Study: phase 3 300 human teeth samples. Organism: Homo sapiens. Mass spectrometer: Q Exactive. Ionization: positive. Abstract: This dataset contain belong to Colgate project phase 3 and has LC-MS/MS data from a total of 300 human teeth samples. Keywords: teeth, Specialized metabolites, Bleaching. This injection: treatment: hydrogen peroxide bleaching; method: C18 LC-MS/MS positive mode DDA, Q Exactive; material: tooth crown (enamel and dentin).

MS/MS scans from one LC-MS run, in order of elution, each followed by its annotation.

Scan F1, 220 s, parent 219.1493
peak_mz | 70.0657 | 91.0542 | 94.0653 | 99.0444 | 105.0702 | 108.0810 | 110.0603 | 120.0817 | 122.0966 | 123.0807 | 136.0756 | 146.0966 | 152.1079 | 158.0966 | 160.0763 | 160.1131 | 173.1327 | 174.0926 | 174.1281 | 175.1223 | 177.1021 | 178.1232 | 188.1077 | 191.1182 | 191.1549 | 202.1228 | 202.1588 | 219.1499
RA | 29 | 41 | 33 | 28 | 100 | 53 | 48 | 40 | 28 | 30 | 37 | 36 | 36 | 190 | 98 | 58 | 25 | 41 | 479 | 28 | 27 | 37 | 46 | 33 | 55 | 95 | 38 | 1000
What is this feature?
C13H19N2O+; most likely C13H18N2O as [M+H]+. No structure assigned.
Assigned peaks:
  219.1499 = C13H19N2O+ precursor
  202.1228 = C13H16NO+
  191.1549 = C12H19N2+
  191.1182 = C11H15N2O+
  188.1077 = C12H14NO+
  178.1232 = C11H16NO+
  177.1021 = C10H13N2O+
  174.1281 = C12H16N+
  174.0926 = C11H12NO+
  160.1131 = C11H14N+
  160.0763 = C10H10NO+
  158.0966 = C11H12N+
  152.1079 = C9H14NO+
  146.0966 = C10H12N+
  136.0756 = C8H10NO+
  123.0807 = C8H11O+
  122.0966 = C8H12N+
  120.0817 = C8H10N+
  110.0603 = C6H8NO+
  108.0810 = C7H10N+
  105.0702 = C8H9+
  94.0653 = C6H8N+
  91.0542 = C7H7+
  70.0657 = C4H8N+

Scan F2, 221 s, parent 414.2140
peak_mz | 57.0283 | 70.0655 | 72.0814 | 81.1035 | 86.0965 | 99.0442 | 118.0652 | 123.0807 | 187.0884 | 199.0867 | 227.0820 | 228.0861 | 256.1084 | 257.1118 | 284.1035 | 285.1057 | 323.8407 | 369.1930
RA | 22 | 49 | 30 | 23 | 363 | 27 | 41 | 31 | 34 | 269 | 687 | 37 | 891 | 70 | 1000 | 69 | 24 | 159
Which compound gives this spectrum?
Composition C21H28N5O4+; not identified further. Class: Carboxylic acids and derivatives.
Assigned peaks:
  369.1930 = C20H25N4O3+
  284.1035 = C15H14N3O3+
  256.1084 = C14H14N3O2+
  227.0820 = C13H11N2O2+
  199.0867 = C12H11N2O+
  118.0652 = C8H8N+
  86.0965 = C5H12N+
  70.0655 = C4H8N+

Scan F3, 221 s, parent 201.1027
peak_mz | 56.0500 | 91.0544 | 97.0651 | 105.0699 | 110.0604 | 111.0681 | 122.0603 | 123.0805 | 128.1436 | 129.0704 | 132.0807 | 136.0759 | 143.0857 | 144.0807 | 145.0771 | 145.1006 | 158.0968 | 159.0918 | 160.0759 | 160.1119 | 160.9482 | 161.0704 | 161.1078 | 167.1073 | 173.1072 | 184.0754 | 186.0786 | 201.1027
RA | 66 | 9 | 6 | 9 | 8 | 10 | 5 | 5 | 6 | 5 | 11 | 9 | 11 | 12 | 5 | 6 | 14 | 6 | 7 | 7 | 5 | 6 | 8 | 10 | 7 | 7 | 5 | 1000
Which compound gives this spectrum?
Best ion formula, uncertain: C12H13N2O+.
Assigned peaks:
  201.1027 = C12H13N2O+ precursor
  184.0754 = C12H10NO+
  173.1072 = C11H13N2+
  161.0704 = C9H9N2O+
  160.0759 = C10H10NO+
  159.0918 = C10H11N2+
  158.0968 = C11H12N+
  145.1006 = C11H13+
  145.0771 = C9H9N2+
  144.0807 = C10H10N+
  143.0857 = C11H11+
  136.0759 = C8H10NO+
  132.0807 = C9H10N+
  129.0704 = C10H9+
  123.0805 = C8H11O+
  122.0603 = C7H8NO+
  110.0604 = C6H8NO+
  105.0699 = C8H9+
  97.0651 = C6H9O+
  91.0544 = C7H7+
  56.0500 = C3H6N+

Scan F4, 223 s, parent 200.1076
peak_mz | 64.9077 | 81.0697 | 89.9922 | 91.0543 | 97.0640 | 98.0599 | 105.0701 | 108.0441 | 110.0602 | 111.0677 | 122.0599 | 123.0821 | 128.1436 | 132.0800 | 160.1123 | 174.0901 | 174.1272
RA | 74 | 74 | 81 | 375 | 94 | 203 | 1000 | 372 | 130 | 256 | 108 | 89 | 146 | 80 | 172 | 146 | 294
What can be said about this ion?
Best ion formula, uncertain: C13H14NO+.
Assigned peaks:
  122.0599 = C7H8NO+
  110.0602 = C6H8NO+
  108.0441 = C6H6NO+
  105.0701 = C8H9+
  98.0599 = C5H8NO+
  97.0640 = C6H9O+
  91.0543 = C7H7+
  81.0697 = C6H9+

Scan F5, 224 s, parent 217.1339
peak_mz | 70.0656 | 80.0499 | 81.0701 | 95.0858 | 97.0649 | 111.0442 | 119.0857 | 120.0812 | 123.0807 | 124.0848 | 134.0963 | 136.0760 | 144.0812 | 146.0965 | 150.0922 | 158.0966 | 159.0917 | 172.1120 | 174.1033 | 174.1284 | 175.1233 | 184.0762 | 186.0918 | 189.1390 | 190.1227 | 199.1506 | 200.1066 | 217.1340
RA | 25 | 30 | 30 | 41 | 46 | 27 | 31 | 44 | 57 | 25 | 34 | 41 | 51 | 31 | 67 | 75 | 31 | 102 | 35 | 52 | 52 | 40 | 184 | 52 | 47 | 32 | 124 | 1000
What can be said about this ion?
C13H17N2O+; most likely C13H16N2O as [M+H]+. No structure assigned.
Assigned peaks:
  217.1340 = C13H17N2O+ precursor
  200.1066 = C13H14NO+
  190.1227 = C12H16NO+
  189.1390 = C12H17N2+
  186.0918 = C12H12NO+
  175.1233 = C11H15N2+
  174.1284 = C12H16N+
  174.1033 = C12H14O+•
  172.1120 = C12H14N+
  159.0917 = C10H11N2+
  158.0966 = C11H12N+
  150.0922 = C9H12NO+
  146.0965 = C10H12N+
  144.0812 = C10H10N+
  136.0760 = C8H10NO+
  134.0963 = C9H12N+
  123.0807 = C8H11O+
  120.0812 = C8H10N+
  119.0857 = C9H11+
  97.0649 = C6H9O+
  95.0858 = C7H11+
  81.0701 = C6H9+
  80.0499 = C5H6N+
  70.0656 = C4H8N+

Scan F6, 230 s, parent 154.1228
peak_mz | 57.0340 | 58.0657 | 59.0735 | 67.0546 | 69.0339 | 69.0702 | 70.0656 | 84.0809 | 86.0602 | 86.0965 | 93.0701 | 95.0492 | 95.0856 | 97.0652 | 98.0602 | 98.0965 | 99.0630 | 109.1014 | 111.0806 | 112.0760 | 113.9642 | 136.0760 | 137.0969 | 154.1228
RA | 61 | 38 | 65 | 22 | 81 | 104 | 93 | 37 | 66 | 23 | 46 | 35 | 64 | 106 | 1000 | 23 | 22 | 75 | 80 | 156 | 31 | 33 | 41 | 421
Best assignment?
Composition C9H16NO+; not identified further.
Assigned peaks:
  154.1228 = C9H16NO+ precursor
  137.0969 = C9H13O+
  112.0760 = C6H10NO+
  111.0806 = C7H11O+
  109.1014 = C8H13+
  98.0602 = C5H8NO+
  97.0652 = C6H9O+
  95.0856 = C7H11+
  93.0701 = C7H9+
  86.0602 = C4H8NO+
  70.0656 = C4H8N+
  69.0702 = C5H9+
  69.0339 = C4H5O+
  57.0340 = C3H5O+

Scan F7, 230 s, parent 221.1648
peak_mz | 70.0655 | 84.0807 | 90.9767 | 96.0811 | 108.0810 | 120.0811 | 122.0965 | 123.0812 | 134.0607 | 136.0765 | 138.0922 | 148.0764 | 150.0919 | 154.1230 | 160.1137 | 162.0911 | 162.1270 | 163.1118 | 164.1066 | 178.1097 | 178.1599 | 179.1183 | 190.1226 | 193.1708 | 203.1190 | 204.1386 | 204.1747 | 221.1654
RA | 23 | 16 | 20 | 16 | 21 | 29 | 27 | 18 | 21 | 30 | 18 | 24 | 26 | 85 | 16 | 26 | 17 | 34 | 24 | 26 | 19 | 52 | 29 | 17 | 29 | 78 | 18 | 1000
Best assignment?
Best ion formula, uncertain: C13H21N2O+.
Assigned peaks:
  221.1654 = C13H21N2O+ precursor
  204.1386 = C13H18NO+
  193.1708 = C12H21N2+
  190.1226 = C12H16NO+
  179.1183 = C10H15N2O+
  178.1599 = C12H20N+
  178.1097 = C10H14N2O+•
  164.1066 = C10H14NO+
  163.1118 = C11H15O+
  162.0911 = C10H12NO+
  154.1230 = C9H16NO+
  150.0919 = C9H12NO+
  148.0764 = C9H10NO+
  138.0922 = C8H12NO+
  136.0765 = C8H10NO+
  134.0607 = C8H8NO+
  123.0812 = C8H11O+
  122.0965 = C8H12N+
  120.0811 = C8H10N+
  108.0810 = C7H10N+
  96.0811 = C6H10N+
  84.0807 = C5H10N+
  70.0655 = C4H8N+

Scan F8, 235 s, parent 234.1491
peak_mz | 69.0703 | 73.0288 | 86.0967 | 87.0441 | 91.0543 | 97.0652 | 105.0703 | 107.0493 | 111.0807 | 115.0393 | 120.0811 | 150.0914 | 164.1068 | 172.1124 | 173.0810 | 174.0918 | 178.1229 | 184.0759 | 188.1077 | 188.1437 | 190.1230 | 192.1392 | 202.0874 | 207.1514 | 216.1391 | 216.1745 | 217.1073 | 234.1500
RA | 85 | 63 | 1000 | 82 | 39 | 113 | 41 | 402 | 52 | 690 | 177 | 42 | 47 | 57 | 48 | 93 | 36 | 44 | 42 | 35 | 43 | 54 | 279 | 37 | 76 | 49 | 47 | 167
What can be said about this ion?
Composition C14H20NO2+; not identified further.
Assigned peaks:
  234.1500 = C14H20NO2+ precursor
  216.1391 = C14H18NO+
  192.1392 = C12H18NO+
  190.1230 = C12H16NO+
  188.1077 = C12H14NO+
  174.0918 = C11H12NO+
  172.1124 = C12H14N+
  164.1068 = C10H14NO+
  150.0914 = C9H12NO+
  120.0811 = C8H10N+
  111.0807 = C7H11O+
  107.0493 = C7H7O+
  105.0703 = C8H9+
  97.0652 = C6H9O+
  87.0441 = C4H7O2+
  86.0967 = C5H12N+
  73.0288 = C3H5O2+
  69.0703 = C5H9+

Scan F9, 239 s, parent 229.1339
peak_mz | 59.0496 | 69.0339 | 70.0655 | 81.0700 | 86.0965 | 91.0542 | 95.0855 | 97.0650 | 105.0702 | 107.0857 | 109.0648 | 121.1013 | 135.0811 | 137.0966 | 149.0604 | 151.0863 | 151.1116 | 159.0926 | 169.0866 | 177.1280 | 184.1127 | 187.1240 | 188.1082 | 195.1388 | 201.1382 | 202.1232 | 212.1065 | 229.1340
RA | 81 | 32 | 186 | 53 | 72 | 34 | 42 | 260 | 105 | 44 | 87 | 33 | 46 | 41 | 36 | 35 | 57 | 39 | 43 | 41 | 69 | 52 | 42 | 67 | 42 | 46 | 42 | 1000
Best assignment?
Composition C14H17N2O+; not identified further.
Assigned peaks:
  229.1340 = C14H17N2O+ precursor
  212.1065 = C14H14NO+
  202.1232 = C13H16NO+
  201.1382 = C13H17N2+
  188.1082 = C12H14NO+
  187.1240 = C12H15N2+
  184.1127 = C13H14N+
  159.0926 = C10H11N2+
  151.1116 = C10H15O+
  151.0863 = C8H11N2O+
  137.0966 = C9H13O+
  135.0811 = C9H11O+
  121.1013 = C9H13+
  109.0648 = C7H9O+
  107.0857 = C8H11+
  105.0702 = C8H9+
  97.0650 = C6H9O+
  95.0855 = C7H11+
  91.0542 = C7H7+
  86.0965 = C5H12N+
  81.0700 = C6H9+
  70.0655 = C4H8N+
  69.0339 = C4H5O+
  59.0496 = C3H7O+

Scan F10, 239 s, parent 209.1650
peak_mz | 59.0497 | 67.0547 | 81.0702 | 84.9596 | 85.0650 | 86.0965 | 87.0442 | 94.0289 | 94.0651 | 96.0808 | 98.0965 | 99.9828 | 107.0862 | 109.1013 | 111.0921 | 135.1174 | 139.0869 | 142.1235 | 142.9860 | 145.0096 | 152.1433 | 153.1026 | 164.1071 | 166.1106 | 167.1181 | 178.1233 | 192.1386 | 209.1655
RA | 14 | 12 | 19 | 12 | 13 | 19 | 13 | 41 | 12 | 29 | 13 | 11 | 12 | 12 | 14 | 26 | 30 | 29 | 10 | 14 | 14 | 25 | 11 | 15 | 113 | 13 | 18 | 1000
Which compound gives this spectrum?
Best ion formula, uncertain: C12H21N2O+.
Assigned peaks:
  209.1655 = C12H21N2O+ precursor
  192.1386 = C12H18NO+
  178.1233 = C11H16NO+
  167.1181 = C9H15N2O+
  166.1106 = C9H14N2O+•
  164.1071 = C10H14NO+
  153.1026 = C8H13N2O+
  152.1433 = C10H18N+
  142.1235 = C8H16NO+
  139.0869 = C7H11N2O+
  135.1174 = C10H15+
  111.0921 = C6H11N2+
  109.1013 = C8H13+
  107.0862 = C8H11+
  98.0965 = C6H12N+
  96.0808 = C6H10N+
  94.0651 = C6H8N+
  94.0289 = C5H4NO+
  86.0965 = C5H12N+
  85.0650 = C5H9O+
  81.0702 = C6H9+
  67.0547 = C5H7+
  59.0497 = C3H7O+

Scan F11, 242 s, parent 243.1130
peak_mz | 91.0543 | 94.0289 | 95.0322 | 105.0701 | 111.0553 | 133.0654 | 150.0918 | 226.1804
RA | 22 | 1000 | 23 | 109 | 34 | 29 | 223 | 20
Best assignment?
Composition C14H15N2O2+; not identified further.
Assigned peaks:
  150.0918 = C9H12NO+
  105.0701 = C8H9+
  94.0289 = C5H4NO+

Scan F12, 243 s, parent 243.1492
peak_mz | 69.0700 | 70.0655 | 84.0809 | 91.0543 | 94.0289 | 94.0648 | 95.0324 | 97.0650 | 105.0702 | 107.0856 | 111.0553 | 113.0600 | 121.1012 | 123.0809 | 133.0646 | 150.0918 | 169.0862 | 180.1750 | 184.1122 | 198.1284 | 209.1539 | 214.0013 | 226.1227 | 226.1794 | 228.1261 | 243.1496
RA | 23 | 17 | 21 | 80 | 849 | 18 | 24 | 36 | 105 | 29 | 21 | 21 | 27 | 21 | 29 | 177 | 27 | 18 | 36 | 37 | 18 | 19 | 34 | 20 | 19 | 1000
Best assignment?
C15H19N2O+; most likely C15H18N2O as [M+H]+. No structure assigned.
Assigned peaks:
  243.1496 = C15H19N2O+ precursor
  198.1284 = C14H16N+
  184.1122 = C13H14N+
  150.0918 = C9H12NO+
  105.0702 = C8H9+
  97.0650 = C6H9O+
  94.0289 = C5H4NO+
  91.0543 = C7H7+
